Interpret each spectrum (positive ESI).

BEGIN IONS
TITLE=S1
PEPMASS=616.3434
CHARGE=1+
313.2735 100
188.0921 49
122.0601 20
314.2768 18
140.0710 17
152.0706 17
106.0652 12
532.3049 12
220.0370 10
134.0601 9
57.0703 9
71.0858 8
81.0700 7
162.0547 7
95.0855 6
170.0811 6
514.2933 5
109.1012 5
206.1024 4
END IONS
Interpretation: C27H55NO12P+; most likely C27H54NO12P as [M+H]+. No structure assigned. Class: Glycerophospholipids. Observed at 5.1 min.
Peaks: 532.3049 = C26H47NO8P+ (CH8O4 lost) | 514.2933 = C26H45NO7P+ | 313.2735 = C19H37O3+ | 220.0370 = C7H11NO5P+ | 206.1024 = C8H16NO5+ | 188.0921 = C8H14NO4+ | 170.0811 = C8H12NO3+ | 162.0547 = C9H8NO2+ | 152.0706 = C8H10NO2+ | 140.0710 = C7H10NO2+ | 134.0601 = C8H8NO+ | 122.0601 = C7H8NO+ | 109.1012 = C8H13+ | 106.0652 = C7H8N+ | 95.0855 = C7H11+ | 81.0700 = C6H9+ | 71.0858 = C5H11+ | 57.0703 = C4H9+
Structure candidates for C27H54NO12P [M+H]+, most likely first: CCCCCCCCCCCCCCCC(=O)OCC(O)COP(=O)(O)OCCNCC1(O)OCC(O)C(O)C1O: 24% | CCCCCCCCCCCCCCCC(=O)OC(CO)COP(=O)(O)OCCNCC1(O)OCC(O)C(O)C1O: 9% | none of these: 67%

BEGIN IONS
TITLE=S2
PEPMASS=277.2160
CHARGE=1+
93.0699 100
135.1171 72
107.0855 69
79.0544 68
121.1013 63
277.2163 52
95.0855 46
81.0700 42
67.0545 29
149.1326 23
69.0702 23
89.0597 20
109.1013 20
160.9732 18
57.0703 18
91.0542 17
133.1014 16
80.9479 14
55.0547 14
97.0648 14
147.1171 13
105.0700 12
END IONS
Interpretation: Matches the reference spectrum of FA 18:3;O: C18H30O3, ion [M+H-H2O]+. The places of the oxygens and of any double bond are not determined. Belongs to fatty acid. Observed at 5.1 min.
Peaks: 277.2163 = C18H29O2+ (precursor) | 149.1326 = C11H17+ | 147.1171 = C11H15+ | 135.1171 = C10H15+ | 133.1014 = C10H13+ | 121.1013 = C9H13+ | 109.1013 = C8H13+ | 107.0855 = C8H11+ | 105.0700 = C8H9+ | 97.0648 = C6H9O+ | 95.0855 = C7H11+ | 93.0699 = C7H9+ | 91.0542 = C7H7+ | 81.0700 = C6H9+ | 79.0544 = C6H7+ | 69.0702 = C5H9+ | 67.0545 = C5H7+ | 57.0703 = C4H9+ | 55.0547 = C4H7+

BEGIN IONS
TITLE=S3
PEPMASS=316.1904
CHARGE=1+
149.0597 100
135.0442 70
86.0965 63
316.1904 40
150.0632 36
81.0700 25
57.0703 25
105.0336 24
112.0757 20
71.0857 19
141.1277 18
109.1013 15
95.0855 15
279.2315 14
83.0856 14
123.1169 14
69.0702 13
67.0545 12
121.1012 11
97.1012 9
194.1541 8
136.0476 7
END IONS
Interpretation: C19H26NO3+; most likely C19H25NO3 as [M+H]+. No structure assigned. Class: Benzodioxoles. Observed at 5.2 min.
Peaks: 316.1904 = C19H26NO3+ (precursor) | 194.1541 = C12H20NO+ | 149.0597 = C9H9O2+ | 141.1277 = C9H17O+ | 135.0442 = C8H7O2+ | 123.1169 = C9H15+ | 121.1012 = C9H13+ | 112.0757 = C6H10NO+ | 109.1013 = C8H13+ | 105.0336 = C7H5O+ | 97.1012 = C7H13+ | 95.0855 = C7H11+ | 86.0965 = C5H12N+ | 83.0856 = C6H11+ | 81.0700 = C6H9+ | 71.0857 = C5H11+ | 69.0702 = C5H9+ | 67.0545 = C5H7+ | 57.0703 = C4H9+
Structure candidates for C19H25NO3 [M+H]+, most likely first: piperettine, O=C(CCCCC=Cc1ccc2c(c1)OCO2)N1CCCCC1: 18% | none of these: 82%

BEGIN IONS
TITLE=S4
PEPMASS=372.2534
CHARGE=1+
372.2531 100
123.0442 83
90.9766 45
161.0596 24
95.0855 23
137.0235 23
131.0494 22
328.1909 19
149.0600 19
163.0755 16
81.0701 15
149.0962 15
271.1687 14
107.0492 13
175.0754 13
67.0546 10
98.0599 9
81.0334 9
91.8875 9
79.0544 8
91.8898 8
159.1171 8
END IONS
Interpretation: C23H34NO3+; most likely C23H33NO3 as [M+H]+. No structure assigned. Observed at 5.2 min.
Peaks: 372.2531 = C23H34NO3+ (precursor) | 328.1909 = C20H26NO3+ (C3H8 lost) | 271.1687 = C18H23O2+ | 175.0754 = C11H11O2+ | 163.0755 = C10H11O2+ | 161.0596 = C10H9O2+ | 159.1171 = C12H15+ | 149.0962 = C10H13O+ | 149.0600 = C9H9O2+ | 137.0235 = C7H5O3+ | 131.0494 = C9H7O+ | 123.0442 = C7H7O2+ | 107.0492 = C7H7O+ | 98.0599 = C5H8NO+ | 95.0855 = C7H11+ | 81.0701 = C6H9+ | 81.0334 = C5H5O+ | 79.0544 = C6H7+ | 67.0546 = C5H7+
Structure candidates for C23H33NO3 [M+H]+, most likely first: CC(C)CNC(=O)C=CC=CCCCCCCC=Cc1ccc(O)c(O)c1 (in silico): 18% | CC(C)CNC(=O)C=CCCCCCCCC=Cc1ccc2c(c1)OCO2: 3% | none of these: 79%

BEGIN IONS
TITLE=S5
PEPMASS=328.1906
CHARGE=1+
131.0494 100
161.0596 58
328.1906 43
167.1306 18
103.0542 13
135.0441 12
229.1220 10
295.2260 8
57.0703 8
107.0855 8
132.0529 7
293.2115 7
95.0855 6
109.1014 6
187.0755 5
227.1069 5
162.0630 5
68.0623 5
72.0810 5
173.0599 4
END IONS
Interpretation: Composition C20H26NO3+; not identified further. Class: Benzodioxoles. Observed at 5.2 min.
Peaks: 328.1906 = C20H26NO3+ (precursor) | 229.1220 = C15H17O2+ (C5H9NO lost) | 227.1069 = C15H15O2+ | 187.0755 = C12H11O2+ | 173.0599 = C11H9O2+ | 161.0596 = C10H9O2+ | 135.0441 = C8H7O2+ | 131.0494 = C9H7O+ | 109.1014 = C8H13+ | 107.0855 = C8H11+ | 103.0542 = C8H7+ | 95.0855 = C7H11+ | 72.0810 = C4H10N+ | 57.0703 = C4H9+

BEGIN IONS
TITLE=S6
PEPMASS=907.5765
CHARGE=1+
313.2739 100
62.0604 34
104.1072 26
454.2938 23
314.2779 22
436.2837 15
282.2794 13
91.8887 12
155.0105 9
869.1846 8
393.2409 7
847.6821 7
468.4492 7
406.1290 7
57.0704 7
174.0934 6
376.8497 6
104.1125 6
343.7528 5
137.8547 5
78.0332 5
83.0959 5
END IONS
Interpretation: Composition C42H89N2O14P2+; not identified further. Class: Glycerophospholipids. Observed at 5.3 min.
Peaks: 393.2409 = C19H38O6P+ | 313.2739 = C19H37O3+ | 282.2794 = C18H36NO+ | 155.0105 = C3H8O5P+ | 104.1072 = C5H14NO+ | 78.0332 = C5H4N+ | 62.0604 = C2H8NO+ | 57.0704 = C4H9+

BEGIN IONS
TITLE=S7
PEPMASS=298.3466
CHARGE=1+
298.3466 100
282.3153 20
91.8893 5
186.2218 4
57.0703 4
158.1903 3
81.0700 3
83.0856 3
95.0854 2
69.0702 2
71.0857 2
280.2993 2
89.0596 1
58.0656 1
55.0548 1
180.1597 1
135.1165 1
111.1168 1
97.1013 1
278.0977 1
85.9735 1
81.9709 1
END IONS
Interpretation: Composition C20H44N+; not identified further. Class: Organonitrogen compounds. Observed at 5.3 min.
Peaks: 298.3466 = C20H44N+ (precursor) | 282.3153 = C19H40N+ (CH4 lost) | 186.2218 = C12H28N+ | 158.1903 = C10H24N+ | 111.1168 = C8H15+ | 97.1013 = C7H13+ | 83.0856 = C6H11+ | 71.0857 = C5H11+ | 69.0702 = C5H9+ | 58.0656 = C3H8N+ | 57.0703 = C4H9+ | 55.0548 = C4H7+

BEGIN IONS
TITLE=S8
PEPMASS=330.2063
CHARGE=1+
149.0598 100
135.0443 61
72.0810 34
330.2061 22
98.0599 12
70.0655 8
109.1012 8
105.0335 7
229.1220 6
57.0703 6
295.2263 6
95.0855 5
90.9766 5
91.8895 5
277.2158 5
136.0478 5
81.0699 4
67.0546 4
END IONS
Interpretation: C20H28NO3+; most likely C20H27NO3 as [M+H]+. No structure assigned. Class: Benzodioxoles. Observed at 5.3 min.
Peaks: 330.2061 = C20H28NO3+ (precursor) | 229.1220 = C15H17O2+ | 149.0598 = C9H9O2+ | 135.0443 = C8H7O2+ | 109.1012 = C8H13+ | 105.0335 = C7H5O+ | 98.0599 = C5H8NO+ | 95.0855 = C7H11+ | 81.0699 = C6H9+ | 72.0810 = C4H10N+ | 70.0655 = C4H8N+ | 67.0546 = C5H7+ | 57.0703 = C4H9+
Structure candidates for C20H27NO3 [M+H]+, most likely first: Piperamide-C9:1, O=C(CCCCCCC=Cc1ccc2c(c1)OCO2)N1CCCC1: 30% | CC(C)CNC(=O)C=CCCCC=CCc1ccc2c(c1)OCO2: 5% | none of these: 65%

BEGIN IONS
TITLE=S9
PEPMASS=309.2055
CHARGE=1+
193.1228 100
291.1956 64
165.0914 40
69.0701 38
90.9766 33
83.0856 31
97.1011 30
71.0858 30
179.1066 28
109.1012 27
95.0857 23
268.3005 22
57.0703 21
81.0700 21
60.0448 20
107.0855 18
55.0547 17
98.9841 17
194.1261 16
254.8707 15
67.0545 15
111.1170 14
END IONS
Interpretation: Composition C18H29O4+; not identified further. Observed at 5.4 min.
Peaks: 291.1956 = C18H27O3+ (H2O lost) | 193.1228 = C12H17O2+ | 179.1066 = C11H15O2+ | 165.0914 = C10H13O2+ | 111.1170 = C8H15+ | 109.1012 = C8H13+ | 107.0855 = C8H11+ | 97.1011 = C7H13+ | 95.0857 = C7H11+ | 83.0856 = C6H11+ | 81.0700 = C6H9+ | 71.0858 = C5H11+ | 69.0701 = C5H9+ | 67.0545 = C5H7+ | 57.0703 = C4H9+ | 55.0547 = C4H7+

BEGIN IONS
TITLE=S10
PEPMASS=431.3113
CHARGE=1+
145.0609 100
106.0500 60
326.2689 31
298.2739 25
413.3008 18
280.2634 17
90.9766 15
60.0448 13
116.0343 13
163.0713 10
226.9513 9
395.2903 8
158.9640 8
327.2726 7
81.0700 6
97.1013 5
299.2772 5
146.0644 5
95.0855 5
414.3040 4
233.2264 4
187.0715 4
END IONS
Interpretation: C22H43N2O6+; most likely C22H42N2O6 as [M+H]+. No structure assigned. Class: Carboxylic acids and derivatives. Observed at 5.4 min.
Peaks: 413.3008 = C22H41N2O5+ (H2O lost) | 395.2903 = C22H39N2O4+ (2 H2O lost) | 326.2689 = C19H36NO3+ | 298.2739 = C18H36NO2+ | 280.2634 = C18H34NO+ | 233.2264 = C17H29+ | 187.0715 = C7H11N2O4+ | 163.0713 = C5H11N2O4+ | 145.0609 = C5H9N2O3+ | 116.0343 = C4H6NO3+ | 106.0500 = C3H8NO3+ | 97.1013 = C7H13+ | 95.0855 = C7H11+ | 81.0700 = C6H9+ | 60.0448 = C2H6NO+
Structure candidates for C22H42N2O6 [M+H]+, most likely first: N-3-hydroxy-13-methyl-hexadecanoyl glycyl-serine, CC(C)CCCCCCCCCCCC(O)CC(=O)NCC(=O)NC(CO)C(=O)O: 30% | CCCCCCCCCCCCCCC(O)CC(=O)NCC(=O)NC(CO)C(=O)O (in silico): 3% | CCCC(C)CCCCCCCCCC(O)CC(=O)NCC(=O)NC(CO)C(=O)O: 3% | none of these: 64%

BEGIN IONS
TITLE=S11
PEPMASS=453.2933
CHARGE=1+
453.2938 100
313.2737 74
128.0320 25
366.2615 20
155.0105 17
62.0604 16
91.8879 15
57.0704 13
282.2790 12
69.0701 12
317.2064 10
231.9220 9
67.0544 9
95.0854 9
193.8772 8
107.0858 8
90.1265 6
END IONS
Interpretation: C22H42N2NaO6+; most likely C22H42N2O6 as [M+Na]+. No structure assigned. Class: Carboxylic acids and derivatives. Another ion of the same compound would help confirm this. Observed at 5.4 min.
Peaks: 453.2938 = C22H42N2NaO6+ (precursor) | 366.2615 = C19H37NNaO4+ (C3H5NO2 lost) | 317.2064 = C15H29N2O5+ | 313.2737 = C19H37O3+ | 282.2790 = C18H36NO+ | 128.0320 = C3H7NNaO3+ | 107.0858 = C8H11+ | 95.0854 = C7H11+ | 69.0701 = C5H9+ | 67.0544 = C5H7+ | 62.0604 = C2H8NO+ | 57.0704 = C4H9+

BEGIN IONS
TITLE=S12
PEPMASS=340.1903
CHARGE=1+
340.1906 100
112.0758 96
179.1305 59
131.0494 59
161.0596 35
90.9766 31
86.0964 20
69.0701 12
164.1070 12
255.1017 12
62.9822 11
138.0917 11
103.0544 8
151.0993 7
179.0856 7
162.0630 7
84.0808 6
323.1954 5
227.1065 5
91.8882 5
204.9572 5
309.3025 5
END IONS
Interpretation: Composition C21H26NO3+; not identified further. Class: Benzodioxoles. Observed at 5.4 min.
Peaks: 340.1906 = C21H26NO3+ (precursor) | 255.1017 = C16H15O3+ (C5H11N lost) | 227.1065 = C15H15O2+ | 179.1305 = C11H17NO+• | 179.0856 = C14H11+ | 164.1070 = C10H14NO+ | 161.0596 = C10H9O2+ | 138.0917 = C8H12NO+ | 131.0494 = C9H7O+ | 112.0758 = C6H10NO+ | 103.0544 = C8H7+ | 86.0964 = C5H12N+ | 84.0808 = C5H10N+ | 69.0701 = C5H9+

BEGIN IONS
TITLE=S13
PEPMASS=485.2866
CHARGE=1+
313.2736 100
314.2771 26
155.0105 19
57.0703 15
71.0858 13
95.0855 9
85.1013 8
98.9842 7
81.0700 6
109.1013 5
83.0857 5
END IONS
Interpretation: Level 3: C22H45O9P | [M+H]+ | LPG 16:0 or isomer. The spectrum gives chain length, not branching or attachment site. Class: lysophosphatidylglycerol. Observed at 5.7 min.
Peaks: 313.2736 = C19H37O3+ | 155.0105 = C3H8O5P+ | 109.1013 = C8H13+

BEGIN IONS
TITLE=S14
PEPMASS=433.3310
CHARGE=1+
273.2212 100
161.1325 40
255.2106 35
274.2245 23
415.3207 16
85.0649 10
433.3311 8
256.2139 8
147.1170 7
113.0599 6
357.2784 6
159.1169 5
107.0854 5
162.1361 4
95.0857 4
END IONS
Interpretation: Level 3: related to the [M+H]+ ion of Tigogenin, CC1CCC2(OC1)OC1CC3C4CCC5CC(O)CCC5(C)C4CCC3(C)C1C2C, with +O (+15.9949 Da). Formula C27H44O4, [M+H]+. Treat the relationship as a lead only. Observed at 5.7 min.
Peaks: 433.3311 = C27H45O4+ (precursor) | 273.2212 = C19H29O+ | 255.2106 = C19H27+ | 161.1325 = C12H17+ | 159.1169 = C12H15+ | 147.1170 = C11H15+ | 107.0854 = C8H11+ | 95.0857 = C7H11+ | 85.0649 = C5H9O+

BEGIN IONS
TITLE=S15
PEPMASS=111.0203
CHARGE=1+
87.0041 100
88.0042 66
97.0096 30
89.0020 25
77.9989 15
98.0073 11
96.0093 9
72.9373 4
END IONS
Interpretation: No annotation. Observed at 5.8 min.

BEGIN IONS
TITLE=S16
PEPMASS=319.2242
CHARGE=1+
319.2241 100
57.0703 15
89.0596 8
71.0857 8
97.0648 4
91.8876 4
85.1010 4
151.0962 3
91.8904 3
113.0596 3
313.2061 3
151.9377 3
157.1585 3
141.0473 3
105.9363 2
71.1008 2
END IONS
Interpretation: Composition C18H32NaO3+; not identified further. Another ion of the same compound would help confirm this. Observed at 5.8 min.
Peaks: 319.2241 = C18H32NaO3+ (precursor) | 157.1585 = C10H21O+ | 113.0596 = C6H9O2+ | 97.0648 = C6H9O+ | 85.1010 = C6H13+ | 71.0857 = C5H11+ | 57.0703 = C4H9+

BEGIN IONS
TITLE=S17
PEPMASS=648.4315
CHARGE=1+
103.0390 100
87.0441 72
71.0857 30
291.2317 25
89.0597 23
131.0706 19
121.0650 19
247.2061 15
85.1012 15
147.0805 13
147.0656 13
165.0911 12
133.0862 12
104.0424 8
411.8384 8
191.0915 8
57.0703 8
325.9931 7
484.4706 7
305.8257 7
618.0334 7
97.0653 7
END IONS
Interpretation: C33H62NO11+; most likely C33H58O11 as [M+NH4]+. No structure assigned. Observed at 5.8 min.
Peaks: 291.2317 = C19H31O2+ | 247.2061 = C17H27O+ | 191.0915 = C8H15O5+ | 165.0911 = C10H13O2+ | 147.0805 = C10H11O+ | 147.0656 = C6H11O4+ | 133.0862 = C6H13O3+ | 131.0706 = C6H11O3+ | 121.0650 = C8H9O+ | 103.0390 = C4H7O3+ | 97.0653 = C6H9O+ | 89.0597 = C4H9O2+ | 87.0441 = C4H7O2+ | 85.1012 = C6H13+ | 71.0857 = C5H11+ | 57.0703 = C4H9+
Structure candidates for C33H58O11 [M+NH4]+, most likely first: CCCCCCCCCc1ccc(OCCOCCOCCOCCOCCOCCOCCOCCOCC(=O)O)cc1 (in silico): 11% | CCC(C)CCC(CC)c1ccc(OCCOCCOCCOCCOCCOCCOCCOCCOCC(=O)O)cc1: 5% | none of these: 84%

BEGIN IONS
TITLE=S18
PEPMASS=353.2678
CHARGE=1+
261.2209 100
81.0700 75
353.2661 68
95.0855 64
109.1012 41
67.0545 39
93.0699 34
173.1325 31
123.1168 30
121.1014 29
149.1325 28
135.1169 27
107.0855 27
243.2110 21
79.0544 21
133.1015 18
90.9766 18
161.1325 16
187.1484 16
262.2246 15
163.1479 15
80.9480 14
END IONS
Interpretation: C21H36O4, seen as [M+H]+: MG 18:3. Compound class: monoacylglycerol. Observed at 5.9 min.
Peaks: 353.2661 = C21H37O4+ (precursor) | 261.2209 = C18H29O+ (C3H8O3 lost) | 243.2110 = C18H27+ | 187.1484 = C14H19+ | 173.1325 = C13H17+ | 163.1479 = C12H19+ | 161.1325 = C12H17+ | 149.1325 = C11H17+ | 135.1169 = C10H15+ | 133.1015 = C10H13+ | 123.1168 = C9H15+ | 121.1014 = C9H13+ | 109.1012 = C8H13+ | 107.0855 = C8H11+ | 95.0855 = C7H11+ | 93.0699 = C7H9+ | 81.0700 = C6H9+ | 79.0544 = C6H7+ | 67.0545 = C5H7+

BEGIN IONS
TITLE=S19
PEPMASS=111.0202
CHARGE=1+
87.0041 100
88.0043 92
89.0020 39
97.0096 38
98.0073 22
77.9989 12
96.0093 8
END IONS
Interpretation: Unknown. Observed at 6.0 min.

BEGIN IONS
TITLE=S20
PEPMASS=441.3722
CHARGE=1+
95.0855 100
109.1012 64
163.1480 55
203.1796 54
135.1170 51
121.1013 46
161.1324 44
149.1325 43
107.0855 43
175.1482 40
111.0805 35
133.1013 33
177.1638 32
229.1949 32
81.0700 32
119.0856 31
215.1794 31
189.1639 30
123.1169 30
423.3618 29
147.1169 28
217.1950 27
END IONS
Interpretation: Composition C30H49O2+; not identified further. Class: Prenol lipids. Observed at 6.1 min.
Peaks: 423.3618 = C30H47O+ (H2O lost) | 229.1949 = C17H25+ | 217.1950 = C16H25+ | 215.1794 = C16H23+ | 203.1796 = C15H23+ | 189.1639 = C14H21+ | 177.1638 = C13H21+ | 175.1482 = C13H19+ | 163.1480 = C12H19+ | 161.1324 = C12H17+ | 149.1325 = C11H17+ | 147.1169 = C11H15+ | 135.1170 = C10H15+ | 133.1013 = C10H13+ | 123.1169 = C9H15+ | 121.1013 = C9H13+ | 119.0856 = C9H11+ | 111.0805 = C7H11O+ | 109.1012 = C8H13+ | 107.0855 = C8H11+ | 95.0855 = C7H11+ | 81.0700 = C6H9+

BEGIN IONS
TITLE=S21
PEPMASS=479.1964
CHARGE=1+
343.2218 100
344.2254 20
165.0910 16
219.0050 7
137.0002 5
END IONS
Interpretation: Not annotated. Observed at 6.1 min.

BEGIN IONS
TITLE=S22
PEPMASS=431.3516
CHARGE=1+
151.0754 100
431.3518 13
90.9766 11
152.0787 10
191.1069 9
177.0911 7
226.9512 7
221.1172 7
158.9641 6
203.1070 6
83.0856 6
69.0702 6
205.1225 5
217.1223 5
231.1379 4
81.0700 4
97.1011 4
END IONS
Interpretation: Composition C28H47O3+; not identified further. Class: Prenol lipids. Observed at 6.2 min.
Peaks: 431.3518 = C28H47O3+ (precursor) | 231.1379 = C15H19O2+ | 221.1172 = C13H17O3+ | 217.1223 = C14H17O2+ | 205.1225 = C13H17O2+ | 203.1070 = C13H15O2+ | 191.1069 = C12H15O2+ | 177.0911 = C11H13O2+ | 151.0754 = C9H11O2+ | 97.1011 = C7H13+ | 83.0856 = C6H11+ | 81.0700 = C6H9+ | 69.0702 = C5H9+

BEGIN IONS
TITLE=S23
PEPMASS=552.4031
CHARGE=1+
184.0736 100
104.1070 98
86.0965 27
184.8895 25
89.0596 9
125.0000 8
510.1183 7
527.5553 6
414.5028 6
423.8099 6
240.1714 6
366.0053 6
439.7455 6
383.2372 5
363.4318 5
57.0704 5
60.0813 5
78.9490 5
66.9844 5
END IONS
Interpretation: LPC 20:0, C28H58NO7P, [M+H]+; lysophosphatidylcholine by its class-specific fragments. Branching and the place of the chain on the backbone are not determined. Observed at 6.4 min.
Peaks: 184.0736 = C5H15NO4P+ | 125.0000 = C2H6O4P+ | 104.1070 = C5H14NO+ | 86.0965 = C5H12N+ | 60.0813 = C3H10N+ | 57.0704 = C4H9+

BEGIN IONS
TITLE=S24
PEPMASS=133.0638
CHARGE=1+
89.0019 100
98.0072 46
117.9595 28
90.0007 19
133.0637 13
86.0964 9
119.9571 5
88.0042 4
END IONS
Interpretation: No annotation. Observed at 6.7 min.

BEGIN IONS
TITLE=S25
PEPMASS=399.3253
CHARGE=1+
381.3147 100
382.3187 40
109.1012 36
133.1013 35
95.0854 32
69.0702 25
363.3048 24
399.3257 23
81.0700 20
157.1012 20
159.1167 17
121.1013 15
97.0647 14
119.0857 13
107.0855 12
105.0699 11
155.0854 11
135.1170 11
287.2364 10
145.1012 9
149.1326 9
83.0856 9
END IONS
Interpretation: Composition C27H43O2+; not identified further. Class: Steroids and steroid derivatives. Observed at 6.7 min.
Peaks: 399.3257 = C27H43O2+ (precursor) | 381.3147 = C27H41O+ (H2O lost) | 363.3048 = C27H39+ (2 H2O lost) | 287.2364 = C20H31O+ | 159.1167 = C12H15+ | 157.1012 = C12H13+ | 155.0854 = C12H11+ | 149.1326 = C11H17+ | 145.1012 = C11H13+ | 135.1170 = C10H15+ | 133.1013 = C10H13+ | 121.1013 = C9H13+ | 119.0857 = C9H11+ | 109.1012 = C8H13+ | 107.0855 = C8H11+ | 105.0699 = C8H9+ | 97.0647 = C6H9O+ | 95.0854 = C7H11+ | 83.0856 = C6H11+ | 81.0700 = C6H9+ | 69.0702 = C5H9+

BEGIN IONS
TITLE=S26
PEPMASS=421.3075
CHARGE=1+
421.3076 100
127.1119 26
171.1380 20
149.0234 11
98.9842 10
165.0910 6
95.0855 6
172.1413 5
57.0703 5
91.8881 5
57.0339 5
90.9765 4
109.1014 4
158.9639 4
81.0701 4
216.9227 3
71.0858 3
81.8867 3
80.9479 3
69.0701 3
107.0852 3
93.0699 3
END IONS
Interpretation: Composition C27H42NaO2+; not identified further. Class: Steroids and steroid derivatives. Another ion of the same compound would help confirm this. Observed at 6.7 min.
Peaks: 421.3076 = C27H42NaO2+ (precursor) | 171.1380 = C10H19O2+ | 165.0910 = C10H13O2+ | 127.1119 = C8H15O+ | 109.1014 = C8H13+ | 107.0852 = C8H11+ | 95.0855 = C7H11+ | 93.0699 = C7H9+ | 81.0701 = C6H9+ | 71.0858 = C5H11+ | 69.0701 = C5H9+ | 57.0703 = C4H9+ | 57.0339 = C3H5O+

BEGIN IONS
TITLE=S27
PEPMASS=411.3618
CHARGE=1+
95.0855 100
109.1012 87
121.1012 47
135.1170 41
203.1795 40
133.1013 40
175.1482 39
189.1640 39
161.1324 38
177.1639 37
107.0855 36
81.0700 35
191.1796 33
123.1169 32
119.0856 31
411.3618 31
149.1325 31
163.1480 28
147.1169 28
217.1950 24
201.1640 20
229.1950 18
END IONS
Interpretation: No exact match. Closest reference: Beta-Boswellic acid, CC1CCC2(C)CCC3(C)C(=CCC4C5(C)CCC(O)C(C)(C(=O)O)C5CCC43C)C2C1C ([M+H-H2O]+ 439.3571), shifted by -27.9949 (-CO). That gives C29H47O+. The formula is firmer than the structure. Observed at 6.7 min.
Peaks: 411.3618 = C29H47O+ (precursor) | 217.1950 = C16H25+ | 203.1795 = C15H23+ | 201.1640 = C15H21+ | 191.1796 = C14H23+ | 189.1640 = C14H21+ | 177.1639 = C13H21+ | 175.1482 = C13H19+ | 163.1480 = C12H19+ | 161.1324 = C12H17+ | 149.1325 = C11H17+ | 147.1169 = C11H15+ | 135.1170 = C10H15+ | 133.1013 = C10H13+ | 123.1169 = C9H15+ | 121.1012 = C9H13+ | 119.0856 = C9H11+ | 109.1012 = C8H13+ | 107.0855 = C8H11+ | 95.0855 = C7H11+ | 81.0700 = C6H9+

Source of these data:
Source: Homo sapiens
MS platform: Q Exactive
Study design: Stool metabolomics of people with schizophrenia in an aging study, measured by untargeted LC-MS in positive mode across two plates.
Method: positive mode, Q Exactive
Material: stool
Clinical group: schizophrenia
Title: Schizophrenia and aging study
